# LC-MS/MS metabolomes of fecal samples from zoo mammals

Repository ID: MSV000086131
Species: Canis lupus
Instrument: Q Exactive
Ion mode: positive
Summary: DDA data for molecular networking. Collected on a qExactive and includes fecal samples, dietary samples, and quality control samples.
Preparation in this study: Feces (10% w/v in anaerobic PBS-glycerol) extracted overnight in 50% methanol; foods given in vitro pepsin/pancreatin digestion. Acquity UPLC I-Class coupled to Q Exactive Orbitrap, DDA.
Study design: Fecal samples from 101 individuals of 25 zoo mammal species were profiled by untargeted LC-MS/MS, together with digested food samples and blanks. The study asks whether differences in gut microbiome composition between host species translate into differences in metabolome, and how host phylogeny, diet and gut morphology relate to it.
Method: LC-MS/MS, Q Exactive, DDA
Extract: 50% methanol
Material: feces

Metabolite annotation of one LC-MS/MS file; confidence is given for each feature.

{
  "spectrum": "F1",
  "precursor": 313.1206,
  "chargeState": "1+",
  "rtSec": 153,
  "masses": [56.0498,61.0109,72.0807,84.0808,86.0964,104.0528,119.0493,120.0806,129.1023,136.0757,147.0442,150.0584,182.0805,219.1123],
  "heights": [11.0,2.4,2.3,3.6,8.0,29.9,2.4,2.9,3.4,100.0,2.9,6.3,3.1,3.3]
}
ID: Ion C14H21N2O4S+, likely [M+H]+ of C14H20N2O4S; structure open. Class: Carboxylic acids and derivatives. (p = 0.98).
Ranked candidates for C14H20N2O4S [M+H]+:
9% Tyr-Met, CSCCC(NC(=O)C(N)Cc1ccc(O)cc1)C(=O)O
9% Methionyl-tyrosine, CSCCC(N)C(=O)NC(Cc1ccc(O)cc1)C(=O)O
82% not listed
Annotated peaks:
56.0498: C3H6N+
86.0964: C5H12N+
104.0528: C4H10NS+
136.0757: C8H10NO+
150.0584: C5H12NO2S+

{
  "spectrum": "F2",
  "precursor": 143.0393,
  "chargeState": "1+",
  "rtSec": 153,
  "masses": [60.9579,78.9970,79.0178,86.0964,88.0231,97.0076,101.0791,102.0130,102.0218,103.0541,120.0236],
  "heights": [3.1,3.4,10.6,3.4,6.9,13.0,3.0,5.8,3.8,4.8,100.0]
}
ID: No annotation.

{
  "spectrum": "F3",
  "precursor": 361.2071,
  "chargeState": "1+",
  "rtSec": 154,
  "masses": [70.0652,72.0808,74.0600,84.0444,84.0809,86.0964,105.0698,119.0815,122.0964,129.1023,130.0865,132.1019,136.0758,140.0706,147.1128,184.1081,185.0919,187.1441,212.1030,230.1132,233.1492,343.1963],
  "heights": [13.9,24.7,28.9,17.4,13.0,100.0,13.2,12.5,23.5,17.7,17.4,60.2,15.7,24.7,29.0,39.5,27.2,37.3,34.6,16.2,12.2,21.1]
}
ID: Ion C15H29N4O6+, likely [M+H]+ of C15H28N4O6; structure open. (p = 0.96).
Annotated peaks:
70.0652: C4H8N+
72.0808: C4H10N+
74.0600: C3H8NO+
84.0444: C4H6NO+
84.0809: C5H10N+
86.0964: C5H12N+
105.0698: C8H9+
119.0815: C4H11N2O2+
122.0964: C8H12N+
129.1023: C6H13N2O+
130.0865: C6H12NO2+
132.1019: C6H14NO2+
136.0758: C8H10NO+
140.0706: C7H10NO2+
147.1128: C6H15N2O2+
184.1081: C8H14N3O2+
185.0919: C8H13N2O3+
187.1441: C9H19N2O2+
212.1030: C9H14N3O3+
230.1132: C9H16N3O4+
233.1492: C10H21N2O4+

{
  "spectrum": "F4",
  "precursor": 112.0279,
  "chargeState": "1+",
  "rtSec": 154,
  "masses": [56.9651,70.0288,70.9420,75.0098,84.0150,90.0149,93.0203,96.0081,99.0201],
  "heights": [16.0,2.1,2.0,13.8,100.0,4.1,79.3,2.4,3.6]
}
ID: No confident match or formula.

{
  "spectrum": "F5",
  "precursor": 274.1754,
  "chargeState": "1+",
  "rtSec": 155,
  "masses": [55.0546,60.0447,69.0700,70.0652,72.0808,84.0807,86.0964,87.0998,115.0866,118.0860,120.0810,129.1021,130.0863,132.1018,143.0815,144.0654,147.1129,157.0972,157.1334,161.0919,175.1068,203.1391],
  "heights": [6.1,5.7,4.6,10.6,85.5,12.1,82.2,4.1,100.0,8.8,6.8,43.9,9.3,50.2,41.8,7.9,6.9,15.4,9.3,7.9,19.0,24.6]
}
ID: Ion C12H24N3O4+, likely [M+H]+ of C12H23N3O4; structure open. (p = 0.99).
Annotated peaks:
55.0546: C4H7+
60.0447: C2H6NO+
69.0700: C5H9+
70.0652: C4H8N+
72.0808: C4H10N+
84.0807: C5H10N+
86.0964: C5H12N+
115.0866: C5H11N2O+
118.0860: C5H12NO2+
120.0810: C8H10N+
129.1021: C6H13N2O+
130.0863: C6H12NO2+
132.1018: C6H14NO2+
143.0815: C6H11N2O2+
144.0654: C6H10NO3+
147.1129: C6H15N2O2+
157.0972: C7H13N2O2+
157.1334: C8H17N2O+
161.0919: C6H13N2O3+
175.1068: C7H15N2O3+ loss of C5H9NO
203.1391: C9H19N2O3+ loss of C3H5NO

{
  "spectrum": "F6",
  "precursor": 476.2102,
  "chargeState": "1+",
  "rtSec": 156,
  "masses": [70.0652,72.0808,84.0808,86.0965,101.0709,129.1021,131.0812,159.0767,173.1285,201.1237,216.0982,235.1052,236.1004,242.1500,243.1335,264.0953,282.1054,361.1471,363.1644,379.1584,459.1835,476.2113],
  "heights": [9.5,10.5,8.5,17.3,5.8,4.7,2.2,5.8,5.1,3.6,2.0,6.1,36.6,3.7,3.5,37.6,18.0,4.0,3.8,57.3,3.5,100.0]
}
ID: Ion C20H31N5NaO7+, likely [M+Na]+ of C20H31N5O7; structure open. (p = 0.97).
Ranked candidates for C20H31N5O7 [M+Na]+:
11% NC(=O)CCC(NC(=O)C1CC(O)CN1)C(=O)N1CCCC1C(=O)N1CCCC1C(=O)O (in silico)
6% CC(=O)NC(C)C(=O)NC(CCC(N)=O)C(=O)N1CCCC1C(=O)N1CCCC1C(=O)O (in silico)
83% not listed
Annotated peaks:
70.0652: C4H8N+
72.0808: C4H10N+
84.0808: C5H10N+
86.0965: C5H12N+
101.0709: C4H9N2O+
129.1021: C6H13N2O+
159.0767: C6H11N2O3+
173.1285: C8H17N2O2+
201.1237: C9H17N2O3+
235.1052: C10H16N2NaO3+
236.1004: C9H15N3NaO3+
242.1500: C11H20N3O3+
243.1335: C11H19N2O4+
264.0953: C10H15N3NaO4+
282.1054: C10H17N3NaO5+
361.1471: C15H22N4NaO5+
363.1644: C15H24N4NaO5+
379.1584: C15H24N4NaO6+ loss of C5H7NO
459.1835: C20H28N4NaO7+ loss of NH3
476.2113: C20H31N5NaO7+ precursor

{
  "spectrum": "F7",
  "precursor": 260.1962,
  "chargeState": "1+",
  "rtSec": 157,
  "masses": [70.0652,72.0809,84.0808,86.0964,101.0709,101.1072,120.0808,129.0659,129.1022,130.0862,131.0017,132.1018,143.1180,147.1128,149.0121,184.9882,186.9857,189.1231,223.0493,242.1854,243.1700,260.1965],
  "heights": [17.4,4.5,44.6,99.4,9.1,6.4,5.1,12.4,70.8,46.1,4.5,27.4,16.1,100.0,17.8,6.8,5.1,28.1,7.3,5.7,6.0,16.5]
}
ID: Ion C12H26N3O3+, likely [M+H]+ of C12H25N3O3; structure open. Class: Carboxylic acids and derivatives. (p = 0.96).
Annotated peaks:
70.0652: C4H8N+
72.0809: C4H10N+
84.0808: C5H10N+
86.0964: C5H12N+
101.0709: C4H9N2O+
101.1072: C5H13N2+
120.0808: C8H10N+
129.0659: C5H9N2O2+
129.1022: C6H13N2O+
130.0862: C6H12NO2+
132.1018: C6H14NO2+
143.1180: C7H15N2O+
147.1128: C6H15N2O2+
189.1231: C8H17N2O3+ loss of C4H9N
242.1854: C12H24N3O2+ loss of H2O
243.1700: C12H23N2O3+ loss of NH3
260.1965: C12H26N3O3+ precursor

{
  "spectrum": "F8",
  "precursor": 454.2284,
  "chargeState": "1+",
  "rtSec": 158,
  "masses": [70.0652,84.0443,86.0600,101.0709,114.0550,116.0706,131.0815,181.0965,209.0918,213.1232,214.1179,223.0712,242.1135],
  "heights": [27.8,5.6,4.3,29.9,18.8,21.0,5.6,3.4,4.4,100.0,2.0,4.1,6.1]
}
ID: The ion is C20H32N5O7+. (p = 0.98).
Annotated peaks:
70.0652: C4H8N+
84.0443: C4H6NO+
86.0600: C4H8NO+
101.0709: C4H9N2O+
114.0550: C5H8NO2+
116.0706: C5H10NO2+
131.0815: C5H11N2O2+
209.0918: C10H13N2O3+
213.1232: C10H17N2O3+
223.0712: C10H11N2O4+
242.1135: C10H16N3O4+

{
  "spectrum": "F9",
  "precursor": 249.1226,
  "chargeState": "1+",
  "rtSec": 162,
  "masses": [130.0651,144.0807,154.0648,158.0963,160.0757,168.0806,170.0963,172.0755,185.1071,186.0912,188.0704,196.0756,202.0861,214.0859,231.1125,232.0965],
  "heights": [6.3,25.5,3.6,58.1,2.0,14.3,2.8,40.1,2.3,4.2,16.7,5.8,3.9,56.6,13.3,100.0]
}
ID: Ion C13H17N2O3+, likely [M+H]+ of C13H16N2O3; structure open. (p = 0.80).
Ranked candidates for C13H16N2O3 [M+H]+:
19% 2-amino-3-[2-(2-hydroxyethyl)-1H-indol-3-yl]propanoic acid, NC(Cc1c(CCO)[nH]c2ccccc12)C(=O)O
3% NC(CC12OCCC1Nc1ccccc12)C(=O)O
3% NC(CC12CCOC1Nc1ccccc12)C(=O)O
75% not listed
Annotated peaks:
130.0651: C9H8N+
144.0807: C10H10N+
158.0963: C11H12N+ loss of C2H5NO3
168.0806: C12H10N+ loss of CH7NO3
172.0755: C11H10NO+ loss of C2H7NO2
186.0912: C12H12NO+ loss of CH5NO2
188.0704: C11H10NO2+ loss of C2H7NO
196.0756: C13H10NO+ loss of 2 H2O + NH3
214.0859: C13H12NO2+ loss of H2O + NH3
231.1125: C13H15N2O2+ loss of H2O
232.0965: C13H14NO3+ loss of NH3

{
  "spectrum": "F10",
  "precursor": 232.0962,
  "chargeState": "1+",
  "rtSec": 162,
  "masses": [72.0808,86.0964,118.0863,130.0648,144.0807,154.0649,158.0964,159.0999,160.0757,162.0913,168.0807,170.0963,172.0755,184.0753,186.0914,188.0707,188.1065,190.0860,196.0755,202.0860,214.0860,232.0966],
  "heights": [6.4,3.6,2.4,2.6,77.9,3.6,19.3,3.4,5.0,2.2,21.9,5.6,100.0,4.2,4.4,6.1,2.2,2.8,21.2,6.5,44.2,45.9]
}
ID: The ion is C13H14NO3+. (p = 0.99).
Annotated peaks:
144.0807: C10H10N+ loss of C3H4O3
158.0964: C11H12N+ loss of C2H2O3
160.0757: C10H10NO+ loss of C3H4O2
168.0807: C12H10N+ loss of CH2O2 + H2O
170.0963: C12H12N+ loss of CH2O3
172.0755: C11H10NO+ loss of C2H4O2
184.0753: C12H10NO+ loss of CH4O2
186.0914: C12H12NO+ loss of CH2O2
188.0707: C11H10NO2+ loss of C2H4O
196.0755: C13H10NO+ loss of 2 H2O
202.0860: C12H12NO2+ loss of CH2O
214.0860: C13H12NO2+ loss of H2O
232.0966: C13H14NO3+ precursor

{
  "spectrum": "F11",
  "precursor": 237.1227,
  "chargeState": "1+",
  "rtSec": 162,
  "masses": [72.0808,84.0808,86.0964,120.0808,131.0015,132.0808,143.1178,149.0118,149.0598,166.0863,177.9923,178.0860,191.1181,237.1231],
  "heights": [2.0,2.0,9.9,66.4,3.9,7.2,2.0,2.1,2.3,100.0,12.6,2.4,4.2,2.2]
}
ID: Ion C12H17N2O3+, likely [M+H]+ of C12H16N2O3; structure open. Class: Carboxylic acids and derivatives. (p = 0.97).
Ranked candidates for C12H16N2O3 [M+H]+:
30% Ala-phe, CC(N)C(=O)NC(Cc1ccccc1)C(=O)O
70% not listed
Annotated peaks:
86.0964: C5H12N+
120.0808: C8H10N+
132.0808: C9H10N+
166.0863: C9H12NO2+ loss of C3H5NO
191.1181: C11H15N2O+ loss of CH2O2
237.1231: C12H17N2O3+ precursor

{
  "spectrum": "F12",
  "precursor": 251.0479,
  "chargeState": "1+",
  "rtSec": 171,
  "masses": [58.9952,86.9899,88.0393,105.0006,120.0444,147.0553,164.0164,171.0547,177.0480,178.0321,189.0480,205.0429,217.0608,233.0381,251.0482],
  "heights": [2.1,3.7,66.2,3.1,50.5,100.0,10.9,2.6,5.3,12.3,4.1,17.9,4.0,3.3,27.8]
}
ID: Ion C11H11N2O3S+, likely [M+H]+ of C11H10N2O3S; structure open. (p = 0.99).
Ranked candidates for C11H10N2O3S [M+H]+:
26% O=C(O)C1CSC2(N1)C(=O)Nc1ccccc12
9% O=C(O)C1CSC2Nc3ccccc3C(=O)N21 (in silico)
65% not listed
Annotated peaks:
88.0393: C3H6NO2+
120.0444: C7H6NO+
147.0553: C8H7N2O+
164.0164: C8H6NOS+ loss of C3H5NO2
177.0480: C9H9N2S+ loss of C2H2O3
178.0321: C9H8NOS+ loss of C2H3NO2
189.0480: C10H9N2S+ loss of CH2O3
205.0429: C10H9N2OS+ loss of CH2O2
251.0482: C11H11N2O3S+ precursor

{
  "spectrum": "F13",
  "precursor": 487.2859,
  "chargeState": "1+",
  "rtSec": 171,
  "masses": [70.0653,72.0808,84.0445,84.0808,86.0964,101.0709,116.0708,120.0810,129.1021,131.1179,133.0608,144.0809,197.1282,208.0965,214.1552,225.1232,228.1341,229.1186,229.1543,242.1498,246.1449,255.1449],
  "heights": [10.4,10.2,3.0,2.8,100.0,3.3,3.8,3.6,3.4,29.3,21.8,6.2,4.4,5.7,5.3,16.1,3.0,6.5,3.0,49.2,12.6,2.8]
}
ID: The ion is C21H39N6O7+. (p = 1.00).
Annotated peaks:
70.0653: C4H8N+
72.0808: C4H10N+
86.0964: C5H12N+
131.1179: C6H15N2O+
133.0608: C4H9N2O3+
144.0809: C10H10N+
197.1282: C10H17N2O2+
208.0965: C11H14NO3+
214.1552: C10H20N3O2+
225.1232: C11H17N2O3+
242.1498: C11H20N3O3+
246.1449: C10H20N3O4+

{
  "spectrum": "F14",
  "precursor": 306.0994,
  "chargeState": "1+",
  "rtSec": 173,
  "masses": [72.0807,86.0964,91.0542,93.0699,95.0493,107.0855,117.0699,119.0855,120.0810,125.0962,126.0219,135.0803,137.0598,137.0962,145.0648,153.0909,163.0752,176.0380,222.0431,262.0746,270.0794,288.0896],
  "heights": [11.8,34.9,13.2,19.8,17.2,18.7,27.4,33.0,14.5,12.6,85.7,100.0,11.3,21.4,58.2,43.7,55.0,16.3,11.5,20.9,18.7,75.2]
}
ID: The ion is C12H20NO6S+. (p = 0.97).
Annotated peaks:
72.0807: C4H10N+
86.0964: C5H12N+
91.0542: C7H7+
93.0699: C7H9+
95.0493: C6H7O+
107.0855: C8H11+
117.0699: C9H9+
119.0855: C9H11+
120.0810: C8H10N+
125.0962: C8H13O+
126.0219: C2H8NO3S+
135.0803: C9H11O+
137.0598: C8H9O2+
137.0962: C9H13O+
145.0648: C10H9O+
153.0909: C9H13O2+
163.0752: C10H11O2+
176.0380: C6H10NO3S+
222.0431: C7H12NO5S+ loss of C5H8O
262.0746: C10H16NO5S+ loss of C2H4O
270.0794: C12H16NO4S+ loss of 2 H2O
288.0896: C12H18NO5S+ loss of H2O

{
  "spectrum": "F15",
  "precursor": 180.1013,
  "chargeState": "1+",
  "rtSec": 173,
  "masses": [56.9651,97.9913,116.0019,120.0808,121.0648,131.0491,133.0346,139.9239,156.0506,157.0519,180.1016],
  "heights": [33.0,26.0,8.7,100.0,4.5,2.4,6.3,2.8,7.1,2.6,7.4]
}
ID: The ion is C10H14NO2+. Possibly formed in the source. (p = 0.99).
Annotated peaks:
120.0808: C8H10N+ loss of C2H4O2
121.0648: C8H9O+ loss of C2H5NO
180.1016: C10H14NO2+ precursor

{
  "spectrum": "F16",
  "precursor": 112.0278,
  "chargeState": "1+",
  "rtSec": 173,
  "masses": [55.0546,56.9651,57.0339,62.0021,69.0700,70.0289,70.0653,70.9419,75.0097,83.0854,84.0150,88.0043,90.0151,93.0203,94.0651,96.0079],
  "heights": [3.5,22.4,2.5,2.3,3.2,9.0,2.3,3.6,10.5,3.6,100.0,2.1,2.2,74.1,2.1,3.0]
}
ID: No annotation.

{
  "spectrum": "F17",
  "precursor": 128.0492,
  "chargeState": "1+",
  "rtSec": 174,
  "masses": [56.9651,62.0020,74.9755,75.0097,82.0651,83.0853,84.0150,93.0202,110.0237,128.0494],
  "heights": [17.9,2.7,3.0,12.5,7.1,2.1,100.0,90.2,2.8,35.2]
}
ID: Not annotated.

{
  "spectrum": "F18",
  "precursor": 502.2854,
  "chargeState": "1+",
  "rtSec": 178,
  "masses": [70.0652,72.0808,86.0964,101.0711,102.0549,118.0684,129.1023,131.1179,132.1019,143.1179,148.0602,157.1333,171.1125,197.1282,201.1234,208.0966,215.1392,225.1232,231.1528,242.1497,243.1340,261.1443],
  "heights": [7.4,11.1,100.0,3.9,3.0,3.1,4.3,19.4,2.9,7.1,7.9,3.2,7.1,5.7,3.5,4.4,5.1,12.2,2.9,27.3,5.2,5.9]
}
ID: The ion is C22H40N5O8+. (p = 1.00).
Annotated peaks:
70.0652: C4H8N+
72.0808: C4H10N+
86.0964: C5H12N+
129.1023: C6H13N2O+
131.1179: C6H15N2O+
143.1179: C7H15N2O+
148.0602: C5H10NO4+
171.1125: C8H15N2O2+
197.1282: C10H17N2O2+
208.0966: C11H14NO3+
215.1392: C10H19N2O3+
225.1232: C11H17N2O3+
242.1497: C11H20N3O3+
243.1340: C11H19N2O4+
261.1443: C11H21N2O5+

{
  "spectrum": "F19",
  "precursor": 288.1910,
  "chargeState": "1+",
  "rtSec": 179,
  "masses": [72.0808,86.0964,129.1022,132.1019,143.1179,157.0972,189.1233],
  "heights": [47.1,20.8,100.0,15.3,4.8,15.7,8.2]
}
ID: Ion C13H26N3O4+, likely [M+H]+ of C13H25N3O4; structure open. (p = 1.00).
Ranked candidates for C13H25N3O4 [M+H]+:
32% Gly-Val-Leu, CC(C)CC(NC(=O)C(NC(=O)CN)C(C)C)C(=O)O
7% Gly-Val-Ile, CCC(C)C(NC(=O)C(NC(=O)CN)C(C)C)C(=O)O
61% not listed
Annotated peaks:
72.0808: C4H10N+
86.0964: C5H12N+
129.1022: C6H13N2O+
132.1019: C6H14NO2+
143.1179: C7H15N2O+
157.0972: C7H13N2O2+
189.1233: C8H17N2O3+ loss of C5H9NO

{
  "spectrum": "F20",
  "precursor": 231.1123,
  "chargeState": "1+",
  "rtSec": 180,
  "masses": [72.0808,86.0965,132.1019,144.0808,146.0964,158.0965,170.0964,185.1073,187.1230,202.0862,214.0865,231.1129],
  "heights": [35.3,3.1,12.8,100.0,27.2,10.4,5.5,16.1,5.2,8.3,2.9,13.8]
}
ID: Ion C13H15N2O2+, likely [M+H]+ of C13H14N2O2; structure open. (p = 0.97).
Ranked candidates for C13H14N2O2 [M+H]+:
8% CC1(C(=O)O)NCCc2c1[nH]c1ccccc21
5% CN1Cc2[nH]c3ccccc3c2CC1C(=O)O
5% Tetrahydroharman-3-carboxylic acid, CC1NC(C(=O)O)Cc2c1[nH]c1ccccc21
82% not listed
Annotated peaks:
72.0808: C4H10N+
144.0808: C10H10N+ loss of C3H5NO2
146.0964: C10H12N+ loss of C3H3NO2
158.0965: C11H12N+ loss of C2H3NO2
170.0964: C12H12N+ loss of CH3NO2
185.1073: C12H13N2+ loss of CH2O2
187.1230: C12H15N2+ loss of CO2
202.0862: C12H12NO2+ loss of CH3N
231.1129: C13H15N2O2+ precursor

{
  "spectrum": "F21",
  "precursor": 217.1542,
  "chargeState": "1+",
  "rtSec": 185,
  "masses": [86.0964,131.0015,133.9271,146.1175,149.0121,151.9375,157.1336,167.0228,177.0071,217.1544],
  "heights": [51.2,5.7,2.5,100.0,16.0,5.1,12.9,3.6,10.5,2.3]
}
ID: Ion C10H21N2O3+, likely [M+H]+ of C10H20N2O3; structure open. Class: Carboxylic acids and derivatives. (p = 0.96).
Annotated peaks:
86.0964: C5H12N+
146.1175: C7H16NO2+ loss of C3H5NO
157.1336: C8H17N2O+ loss of C2H4O2
217.1544: C10H21N2O3+ precursor

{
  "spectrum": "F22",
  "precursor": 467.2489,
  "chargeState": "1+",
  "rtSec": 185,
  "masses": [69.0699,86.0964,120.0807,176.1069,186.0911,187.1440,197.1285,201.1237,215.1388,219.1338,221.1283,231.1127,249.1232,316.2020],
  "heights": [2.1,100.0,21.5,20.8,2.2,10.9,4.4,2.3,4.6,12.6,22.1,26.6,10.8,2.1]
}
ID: The ion is C22H35N4O7+. Class: Polypeptides. (p = 1.00).
Annotated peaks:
86.0964: C5H12N+
120.0807: C8H10N+
176.1069: C11H14NO+
187.1440: C9H19N2O2+
197.1285: C10H17N2O2+
215.1388: C10H19N2O3+
219.1338: C9H19N2O4+
221.1283: C12H17N2O2+
231.1127: C13H15N2O2+
249.1232: C13H17N2O3+

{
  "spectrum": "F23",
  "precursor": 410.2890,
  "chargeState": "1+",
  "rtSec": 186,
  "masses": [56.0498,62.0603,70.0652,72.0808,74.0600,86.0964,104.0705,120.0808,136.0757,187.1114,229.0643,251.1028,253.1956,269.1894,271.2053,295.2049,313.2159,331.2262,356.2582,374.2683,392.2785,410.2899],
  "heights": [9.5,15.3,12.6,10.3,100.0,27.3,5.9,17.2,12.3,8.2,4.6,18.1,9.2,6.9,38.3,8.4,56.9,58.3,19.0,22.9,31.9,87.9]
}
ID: Ion C23H40NO5+, likely [M+H]+ of C23H39NO5; structure open. (p = 0.71).
Annotated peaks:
56.0498: C3H6N+
62.0603: C2H8NO+
70.0652: C4H8N+
72.0808: C4H10N+
74.0600: C3H8NO+
86.0964: C5H12N+
104.0705: C4H10NO2+
120.0808: C8H10N+
136.0757: C8H10NO+
187.1114: C13H15O+
295.2049: C21H27O+
313.2159: C21H29O2+ loss of C2H11NO3
331.2262: C21H31O3+ loss of C2H9NO2
356.2582: C23H34NO2+ loss of 3 H2O
374.2683: C23H36NO3+ loss of 2 H2O
392.2785: C23H38NO4+ loss of H2O
410.2899: C23H40NO5+ precursor

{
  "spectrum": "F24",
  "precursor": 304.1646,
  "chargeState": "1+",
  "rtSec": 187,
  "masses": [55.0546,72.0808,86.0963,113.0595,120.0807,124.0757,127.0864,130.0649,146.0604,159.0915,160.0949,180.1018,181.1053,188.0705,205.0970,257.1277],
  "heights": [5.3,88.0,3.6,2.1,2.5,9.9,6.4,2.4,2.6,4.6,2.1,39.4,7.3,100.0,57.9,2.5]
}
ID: Tentative: Val-trp (C16H21N3O3, [M+H]+), c12ccccc1c(CC(NC(=O)C(N)C(C)C)C(=O)O)c[nH]2, or a close isomer. Belongs to Carboxylic acids and derivatives.
Annotated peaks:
55.0546: C4H7+
72.0808: C4H10N+
86.0963: C5H12N+
120.0807: C8H10N+
127.0864: C6H11N2O+
130.0649: C9H8N+
146.0604: C9H8NO+
159.0915: C10H11N2+
180.1018: C10H14NO2+
188.0705: C11H10NO2+
205.0970: C11H13N2O2+ loss of C5H9NO

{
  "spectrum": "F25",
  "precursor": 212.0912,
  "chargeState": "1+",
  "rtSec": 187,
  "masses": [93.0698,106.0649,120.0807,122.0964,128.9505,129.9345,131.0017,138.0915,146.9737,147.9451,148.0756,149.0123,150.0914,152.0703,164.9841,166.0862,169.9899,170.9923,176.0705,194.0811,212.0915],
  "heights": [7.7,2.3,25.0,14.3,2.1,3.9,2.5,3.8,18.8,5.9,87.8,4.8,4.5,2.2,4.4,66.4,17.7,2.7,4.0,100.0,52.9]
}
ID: Ion C10H14NO4+, likely [M+H]+ of C10H13NO4; structure open. (p = 0.79).
Annotated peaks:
93.0698: C7H9+
120.0807: C8H10N+ loss of C2H4O4
122.0964: C8H12N+ loss of C2H2O4
148.0756: C9H10NO+ loss of CH2O2 + H2O
150.0914: C9H12NO+ loss of CH2O3
166.0862: C9H12NO2+ loss of CH2O2
194.0811: C10H12NO3+ loss of H2O
212.0915: C10H14NO4+ precursor
